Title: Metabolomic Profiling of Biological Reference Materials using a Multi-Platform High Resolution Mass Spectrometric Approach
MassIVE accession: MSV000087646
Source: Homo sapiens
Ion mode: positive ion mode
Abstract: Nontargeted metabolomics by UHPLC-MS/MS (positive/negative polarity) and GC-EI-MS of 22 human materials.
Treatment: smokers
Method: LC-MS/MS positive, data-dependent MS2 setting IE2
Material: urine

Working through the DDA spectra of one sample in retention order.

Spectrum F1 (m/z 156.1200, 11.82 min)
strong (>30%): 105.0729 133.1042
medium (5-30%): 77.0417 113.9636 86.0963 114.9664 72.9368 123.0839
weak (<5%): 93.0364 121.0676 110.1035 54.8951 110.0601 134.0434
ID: Not annotated.

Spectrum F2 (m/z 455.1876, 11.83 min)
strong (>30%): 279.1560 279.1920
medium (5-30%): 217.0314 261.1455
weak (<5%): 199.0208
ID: The ion is C20H32NaO10+.
Peaks:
199.0208 C6H8NaO6+
217.0314 C6H10NaO7+
261.1455 C14H22NaO3+ (loss of C6H10O7)
279.1560 C14H24NaO4+ (loss of C6H8O6)
279.1920 C15H28NaO3+ (loss of C5H4O7)

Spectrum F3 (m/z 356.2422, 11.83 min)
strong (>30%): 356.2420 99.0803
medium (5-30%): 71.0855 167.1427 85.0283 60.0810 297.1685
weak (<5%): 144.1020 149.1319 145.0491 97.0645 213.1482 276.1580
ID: The ion is C19H34NO5+. Likely class: Fatty Acyls.
Peaks:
60.0810 C3H10N+
71.0855 C5H11+
85.0283 C4H5O2+
97.0645 C6H9O+
99.0803 C6H11O+
144.1020 C7H14NO2+
145.0491 C6H9O4+
149.1319 C11H17+
167.1427 C11H19O+ (loss of C8H15NO4)
213.1482 C12H21O3+ (loss of C7H13NO2)
297.1685 C16H25O5+ (loss of C3H9N)
356.2420 C19H34NO5+ precursor

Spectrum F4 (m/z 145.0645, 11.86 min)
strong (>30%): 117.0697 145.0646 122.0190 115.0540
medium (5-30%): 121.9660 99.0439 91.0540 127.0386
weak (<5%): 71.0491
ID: The ion is C10H9O+.
Peaks:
91.0540 C7H7+ (loss of C3H2O)
115.0540 C9H7+ (loss of CH2O)
117.0697 C9H9+ (loss of CO)
145.0646 C10H9O+ precursor

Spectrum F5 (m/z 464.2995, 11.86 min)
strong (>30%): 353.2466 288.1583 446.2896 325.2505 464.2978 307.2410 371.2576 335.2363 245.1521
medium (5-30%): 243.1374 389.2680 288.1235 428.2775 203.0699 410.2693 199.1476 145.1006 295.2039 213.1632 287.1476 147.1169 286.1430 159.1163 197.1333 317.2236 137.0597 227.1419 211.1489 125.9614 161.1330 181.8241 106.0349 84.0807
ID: Likely formula C26H41NO6 ([M+H]+, ion C26H42NO6+). Likely class: Steroids and steroid derivatives.
Peaks:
84.0807 C5H10N+
137.0597 C8H9O2+
145.1006 C11H13+
147.1169 C11H15+
159.1163 C12H15+
161.1330 C12H17+
199.1476 C15H19+
203.0699 C12H11O3+
213.1632 C16H21+
227.1419 C16H19O+
243.1374 C16H19O2+
287.1476 C14H23O6+ (loss of C12H19N)
288.1583 C17H22NO3+ (loss of C9H20O3)
307.2410 C23H31+ (loss of C3H11NO6)
335.2363 C24H31O+ (loss of C2H11NO5)
353.2466 C24H33O2+ (loss of C2H9NO4)
371.2576 C24H35O3+ (loss of C2H7NO3)
389.2680 C24H37O4+ (loss of C2H5NO2)
410.2693 C26H36NO3+ (loss of 3 H2O)
428.2775 C26H38NO4+ (loss of 2 H2O)
446.2896 C26H40NO5+ (loss of H2O)
464.2978 C26H42NO6+ precursor
Chance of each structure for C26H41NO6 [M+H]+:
CC(CCC(=O)NCC(=O)O)C1CCC2C3C(O)CC4CC(O)CCC4(C)C3CC(=O)C12C (in silico), p=0.19
other, p=0.81

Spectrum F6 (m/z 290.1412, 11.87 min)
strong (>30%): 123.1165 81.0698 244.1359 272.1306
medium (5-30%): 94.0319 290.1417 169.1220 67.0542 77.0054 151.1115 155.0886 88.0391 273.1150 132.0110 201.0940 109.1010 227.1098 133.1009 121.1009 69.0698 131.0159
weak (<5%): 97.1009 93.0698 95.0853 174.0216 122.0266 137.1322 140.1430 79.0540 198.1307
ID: Likely formula C13H23NO4S ([M+H]+, ion C13H24NO4S+).
Peaks:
67.0542 C5H7+
69.0698 C5H9+
77.0054 C2H5OS+
81.0698 C6H9+
88.0391 C3H6NO2+
93.0698 C7H9+ (loss of C6H15NO4S)
94.0319 C2H8NOS+ (loss of C11H16O3)
95.0853 C7H11+ (loss of C6H13NO4S)
97.1009 C7H13+ (loss of C6H11NO4S)
109.1010 C8H13+ (loss of C5H11NO4S)
121.1009 C9H13+ (loss of C4H11NO4S)
122.0266 C3H8NO2S+ (loss of C10H16O2)
123.1165 C9H15+ (loss of C4H9NO4S)
131.0159 C5H7O2S+ (loss of C8H17NO2)
132.0110 C4H6NO2S+ (loss of C9H18O2)
133.1009 C10H13+ (loss of C3H11NO4S)
137.1322 C10H17+ (loss of C3H7NO4S)
151.1115 C10H15O+ (loss of C3H9NO3S)
155.0886 C9H15S+ (loss of C4H9NO4)
169.1220 C10H17O2+ (loss of C3H7NO2S)
174.0216 C6H8NO3S+ (loss of C7H16O)
201.0940 C10H17O2S+ (loss of C3H7NO2)
227.1098 C12H19O2S+ (loss of CH5NO2)
244.1359 C12H22NO2S+ (loss of CH2O2)
272.1306 C13H22NO3S+ (loss of H2O)
273.1150 C13H21O4S+ (loss of NH3)
290.1417 C13H24NO4S+ precursor

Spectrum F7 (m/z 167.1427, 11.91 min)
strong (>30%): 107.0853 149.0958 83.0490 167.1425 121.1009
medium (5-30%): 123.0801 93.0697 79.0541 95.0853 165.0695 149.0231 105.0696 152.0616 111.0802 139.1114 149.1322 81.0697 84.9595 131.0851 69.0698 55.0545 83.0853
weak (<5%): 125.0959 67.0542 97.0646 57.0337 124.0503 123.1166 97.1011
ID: The ion is C11H19O+.
Peaks:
55.0545 C4H7+ (loss of C7H12O)
57.0337 C3H5O+ (loss of C8H14)
67.0542 C5H7+ (loss of C6H12O)
69.0698 C5H9+ (loss of C6H10O)
79.0541 C6H7+ (loss of C5H12O)
81.0697 C6H9+ (loss of C5H10O)
83.0490 C5H7O+ (loss of C6H12)
83.0853 C6H11+ (loss of C5H8O)
93.0697 C7H9+ (loss of C4H10O)
95.0853 C7H11+ (loss of C4H8O)
97.0646 C6H9O+ (loss of C5H10)
105.0696 C8H9+ (loss of C3H10O)
107.0853 C8H11+ (loss of C3H8O)
111.0802 C7H11O+ (loss of C4H8)
121.1009 C9H13+ (loss of C2H6O)
123.0801 C8H11O+ (loss of C3H8)
125.0959 C8H13O+ (loss of C3H6)
139.1114 C9H15O+ (loss of C2H4)
149.1322 C11H17+ (loss of H2O)
167.1425 C11H19O+ precursor

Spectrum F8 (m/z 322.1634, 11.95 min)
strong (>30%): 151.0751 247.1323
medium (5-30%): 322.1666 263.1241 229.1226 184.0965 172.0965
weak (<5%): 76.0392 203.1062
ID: The ion is C17H24NO5+. Likely class: Carboxylic acids and derivatives.
Peaks:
76.0392 C2H6NO2+
151.0751 C9H11O2+ (loss of C8H13NO3)
172.0965 C8H14NO3+ (loss of C9H10O2)
184.0965 C9H14NO3+ (loss of C8H10O2)
229.1226 C15H17O2+ (loss of C2H7NO3)
247.1323 C15H19O3+ (loss of C2H5NO2)
322.1666 C17H24NO5+ precursor

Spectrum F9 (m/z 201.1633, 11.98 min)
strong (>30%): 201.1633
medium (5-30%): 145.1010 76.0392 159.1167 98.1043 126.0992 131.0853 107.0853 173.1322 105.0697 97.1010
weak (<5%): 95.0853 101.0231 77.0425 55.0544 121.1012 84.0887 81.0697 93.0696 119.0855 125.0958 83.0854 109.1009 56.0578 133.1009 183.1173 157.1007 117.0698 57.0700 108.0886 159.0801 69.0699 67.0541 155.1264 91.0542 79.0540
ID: The ion is C15H21+.
Peaks:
55.0544 C4H7+ (loss of C11H14)
57.0700 C4H9+ (loss of C11H12)
67.0541 C5H7+ (loss of C10H14)
69.0699 C5H9+ (loss of C10H12)
79.0540 C6H7+ (loss of C9H14)
81.0697 C6H9+ (loss of C9H12)
83.0854 C6H11+ (loss of C9H10)
91.0542 C7H7+ (loss of C8H14)
93.0696 C7H9+ (loss of C8H12)
95.0853 C7H11+ (loss of C8H10)
97.1010 C7H13+ (loss of C8H8)
105.0697 C8H9+ (loss of C7H12)
107.0853 C8H11+ (loss of C7H10)
109.1009 C8H13+ (loss of C7H8)
117.0698 C9H9+ (loss of C6H12)
119.0855 C9H11+ (loss of C6H10)
121.1012 C9H13+ (loss of C6H8)
131.0853 C10H11+ (loss of C5H10)
133.1009 C10H13+ (loss of C5H8)
145.1010 C11H13+ (loss of C4H8)
157.1007 C12H13+ (loss of C3H8)
159.1167 C12H15+ (loss of C3H6)
173.1322 C13H17+ (loss of C2H4)
201.1633 C15H21+ precursor

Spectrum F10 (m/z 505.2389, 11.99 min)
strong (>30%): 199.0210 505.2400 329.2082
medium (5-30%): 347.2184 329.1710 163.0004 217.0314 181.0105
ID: Likely formula C25H38O9 ([M+Na]+, ion C25H38NaO9+).
Peaks:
163.0004 C6H4NaO4+
181.0105 C6H6NaO5+
199.0210 C6H8NaO6+
217.0314 C6H10NaO7+
329.1710 C18H26NaO4+ (loss of C7H12O5)
329.2082 C19H30NaO3+ (loss of C6H8O6)
347.2184 C19H32NaO4+ (loss of C6H6O5)
505.2400 C25H38NaO9+ precursor
Chance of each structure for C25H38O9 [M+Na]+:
11-beta-hydroxyandrosterone-3-glucuronide, CC12CC(O)C3C(CCC4CC(OC5OC(C(=O)O)C(O)C(O)C5O)CCC43C)C1CCC2=O, p=0.16
other, p=0.84

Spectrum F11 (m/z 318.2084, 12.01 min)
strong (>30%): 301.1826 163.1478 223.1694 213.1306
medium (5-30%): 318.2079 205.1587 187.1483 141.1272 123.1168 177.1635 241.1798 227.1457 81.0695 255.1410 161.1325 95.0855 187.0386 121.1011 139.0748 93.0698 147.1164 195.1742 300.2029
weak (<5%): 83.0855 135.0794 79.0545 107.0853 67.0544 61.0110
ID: The ion is C16H32NO3S+.
Peaks:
67.0544 C5H7+
79.0545 C6H7+
81.0695 C6H9+
83.0855 C6H11+
93.0698 C7H9+
95.0855 C7H11+
107.0853 C8H11+
121.1011 C9H13+ (loss of C7H19NO3S)
123.1168 C9H15+ (loss of C7H17NO3S)
135.0794 C9H11O+ (loss of C7H21NO2S)
139.0748 C8H11O2+ (loss of C8H21NOS)
141.1272 C9H17O+ (loss of C7H15NO2S)
147.1164 C11H15+ (loss of C5H17NO3S)
161.1325 C12H17+ (loss of C4H15NO3S)
163.1478 C12H19+ (loss of C4H13NO3S)
177.1635 C13H21+ (loss of C3H11NO3S)
187.1483 C14H19+ (loss of C2H13NO3S)
195.1742 C13H23O+ (loss of C3H9NO2S)
205.1587 C14H21O+ (loss of C2H11NO2S)
213.1306 C12H21OS+ (loss of C4H11NO2)
223.1694 C14H23O2+ (loss of C2H9NOS)
227.1457 C13H23OS+ (loss of C3H9NO2)
241.1798 C14H25O3+ (loss of C2H7NS)
255.1410 C14H23O2S+ (loss of C2H9NO)
301.1826 C16H29O3S+ (loss of NH3)
318.2079 C16H32NO3S+ precursor

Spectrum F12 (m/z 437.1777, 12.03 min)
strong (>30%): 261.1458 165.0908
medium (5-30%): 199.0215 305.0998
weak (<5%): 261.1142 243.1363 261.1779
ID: Not annotated.

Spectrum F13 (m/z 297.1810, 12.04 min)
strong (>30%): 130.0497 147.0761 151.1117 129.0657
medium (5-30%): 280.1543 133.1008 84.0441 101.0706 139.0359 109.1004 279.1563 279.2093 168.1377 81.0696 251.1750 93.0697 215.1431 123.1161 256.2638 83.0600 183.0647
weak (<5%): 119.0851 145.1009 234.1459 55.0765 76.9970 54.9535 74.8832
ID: Likely formula C15H24N2O4 ([M+H]+, ion C15H25N2O4+). Likely class: Carboxylic acids and derivatives.
Peaks:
81.0696 C6H9+
83.0600 C4H7N2+
84.0441 C4H6NO+
93.0697 C7H9+
101.0706 C4H9N2O+ (loss of C11H16O3)
109.1004 C8H13+ (loss of C7H12N2O4)
119.0851 C9H11+ (loss of C6H14N2O4)
123.1161 C9H15+ (loss of C6H10N2O4)
129.0657 C5H9N2O2+ (loss of C10H16O2)
130.0497 C5H8NO3+ (loss of C10H17NO)
133.1008 C10H13+ (loss of C5H12N2O4)
145.1009 C11H13+ (loss of C4H12N2O4)
147.0761 C5H11N2O3+ (loss of C10H14O)
151.1117 C10H15O+ (loss of C5H10N2O3)
168.1377 C10H18NO+ (loss of C5H7NO3)
183.0647 C9H11O4+ (loss of C6H14N2)
251.1750 C14H23N2O2+ (loss of CH2O2)
280.1543 C15H22NO4+ (loss of NH3)

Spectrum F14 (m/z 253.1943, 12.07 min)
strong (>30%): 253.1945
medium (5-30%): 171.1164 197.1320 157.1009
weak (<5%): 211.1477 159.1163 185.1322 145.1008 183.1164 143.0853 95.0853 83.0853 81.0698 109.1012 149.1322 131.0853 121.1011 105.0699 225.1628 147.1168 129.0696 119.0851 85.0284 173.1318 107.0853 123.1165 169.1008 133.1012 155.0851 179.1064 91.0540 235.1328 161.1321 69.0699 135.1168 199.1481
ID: The ion is C19H25+.
Peaks:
69.0699 C5H9+ (loss of C14H16)
81.0698 C6H9+ (loss of C13H16)
83.0853 C6H11+ (loss of C13H14)
91.0540 C7H7+ (loss of C12H18)
95.0853 C7H11+ (loss of C12H14)
105.0699 C8H9+ (loss of C11H16)
107.0853 C8H11+ (loss of C11H14)
109.1012 C8H13+ (loss of C11H12)
119.0851 C9H11+ (loss of C10H14)
121.1011 C9H13+ (loss of C10H12)
123.1165 C9H15+ (loss of C10H10)
129.0696 C10H9+ (loss of C9H16)
131.0853 C10H11+ (loss of C9H14)
133.1012 C10H13+ (loss of C9H12)
135.1168 C10H15+ (loss of C9H10)
143.0853 C11H11+ (loss of C8H14)
145.1008 C11H13+ (loss of C8H12)
147.1168 C11H15+ (loss of C8H10)
149.1322 C11H17+ (loss of C8H8)
155.0851 C12H11+ (loss of C7H14)
157.1009 C12H13+ (loss of C7H12)
159.1163 C12H15+ (loss of C7H10)
161.1321 C12H17+ (loss of C7H8)
169.1008 C13H13+ (loss of C6H12)
171.1164 C13H15+ (loss of C6H10)
173.1318 C13H17+ (loss of C6H8)
183.1164 C14H15+ (loss of C5H10)
185.1322 C14H17+ (loss of C5H8)
197.1320 C15H17+ (loss of C4H8)
199.1481 C15H19+ (loss of C4H6)
211.1477 C16H19+ (loss of C3H6)
225.1628 C17H21+ (loss of C2H4)
253.1945 C19H25+ precursor

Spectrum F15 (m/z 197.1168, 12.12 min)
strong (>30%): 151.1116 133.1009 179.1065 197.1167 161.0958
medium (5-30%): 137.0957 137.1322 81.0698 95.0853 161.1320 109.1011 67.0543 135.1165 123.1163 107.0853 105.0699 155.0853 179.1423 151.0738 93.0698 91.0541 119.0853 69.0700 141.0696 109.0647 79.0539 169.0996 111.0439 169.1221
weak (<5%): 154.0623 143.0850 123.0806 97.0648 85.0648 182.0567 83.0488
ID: Likely formula C11H16O3 ([M+H]+, ion C11H17O3+).
Peaks:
67.0543 C5H7+ (loss of C6H10O3)
69.0700 C5H9+ (loss of C6H8O3)
79.0539 C6H7+ (loss of C5H10O3)
81.0698 C6H9+ (loss of C5H8O3)
85.0648 C5H9O+ (loss of C6H8O2)
91.0541 C7H7+ (loss of C4H10O3)
93.0698 C7H9+ (loss of C4H8O3)
95.0853 C7H11+ (loss of C4H6O3)
97.0648 C6H9O+ (loss of C5H8O2)
105.0699 C8H9+ (loss of C3H8O3)
107.0853 C8H11+ (loss of C3H6O3)
109.0647 C7H9O+ (loss of C4H8O2)
109.1011 C8H13+ (loss of C3H4O3)
111.0439 C6H7O2+ (loss of C5H10O)
119.0853 C9H11+ (loss of C2H6O3)
123.0806 C8H11O+ (loss of C3H6O2)
123.1163 C9H15+ (loss of C2H2O3)
133.1009 C10H13+ (loss of CH2O2 + H2O)
135.1165 C10H15+ (loss of CH2O3)
137.0957 C9H13O+ (loss of C2H4O2)
143.0850 C11H11+ (loss of 3 H2O)
151.1116 C10H15O+ (loss of CH2O2)
161.0958 C11H13O+ (loss of 2 H2O)
169.1221 C10H17O2+ (loss of CO)
179.1065 C11H15O2+ (loss of H2O)
197.1167 C11H17O3+ precursor

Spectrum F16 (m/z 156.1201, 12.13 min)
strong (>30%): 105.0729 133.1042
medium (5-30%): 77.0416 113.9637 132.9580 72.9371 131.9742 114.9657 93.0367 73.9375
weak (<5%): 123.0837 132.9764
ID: No confident match or formula.

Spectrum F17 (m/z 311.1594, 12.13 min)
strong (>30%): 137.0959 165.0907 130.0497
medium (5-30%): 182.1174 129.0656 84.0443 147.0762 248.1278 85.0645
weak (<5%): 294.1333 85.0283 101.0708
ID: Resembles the [M+H]+ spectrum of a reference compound (CC=CC=CC(=O)NC(CCC(N)=O)C(=O)O, m/z 241.1183); the precursor differs by +C4H6O. Likely C15H22N2O5, observed as [M+H]+. The formula is firmer than the structure.
Peaks:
84.0443 C4H6NO+
85.0283 C4H5O2+
101.0708 C4H9N2O+
129.0656 C5H9N2O2+ (loss of C10H14O3)
130.0497 C5H8NO3+ (loss of C10H15NO2)
137.0959 C9H13O+ (loss of C6H10N2O4)
147.0762 C5H11N2O3+ (loss of C10H12O2)
165.0907 C10H13O2+ (loss of C5H10N2O3)
182.1174 C10H16NO2+ (loss of C5H7NO3)
294.1333 C15H20NO5+ (loss of NH3)

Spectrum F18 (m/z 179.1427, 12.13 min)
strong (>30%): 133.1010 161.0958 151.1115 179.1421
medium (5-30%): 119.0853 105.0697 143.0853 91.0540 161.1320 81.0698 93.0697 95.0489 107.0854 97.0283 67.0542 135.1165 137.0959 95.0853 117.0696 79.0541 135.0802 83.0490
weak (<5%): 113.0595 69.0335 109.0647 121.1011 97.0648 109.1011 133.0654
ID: The ion is C12H19O+.
Peaks:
67.0542 C5H7+ (loss of C7H12O)
69.0335 C4H5O+ (loss of C8H14)
79.0541 C6H7+ (loss of C6H12O)
81.0698 C6H9+ (loss of C6H10O)
83.0490 C5H7O+ (loss of C7H12)
91.0540 C7H7+ (loss of C5H12O)
93.0697 C7H9+ (loss of C5H10O)
95.0489 C6H7O+ (loss of C6H12)
95.0853 C7H11+ (loss of C5H8O)
105.0697 C8H9+ (loss of C4H10O)
107.0854 C8H11+ (loss of C4H8O)
109.0647 C7H9O+ (loss of C5H10)
117.0696 C9H9+ (loss of C3H10O)
119.0853 C9H11+ (loss of C3H8O)
133.1010 C10H13+ (loss of C2H6O)
135.0802 C9H11O+ (loss of C3H8)
135.1165 C10H15+ (loss of C2H4O)
137.0959 C9H13O+ (loss of C3H6)
151.1115 C10H15O+ (loss of C2H4)
161.1320 C12H17+ (loss of H2O)
179.1421 C12H19O+ precursor
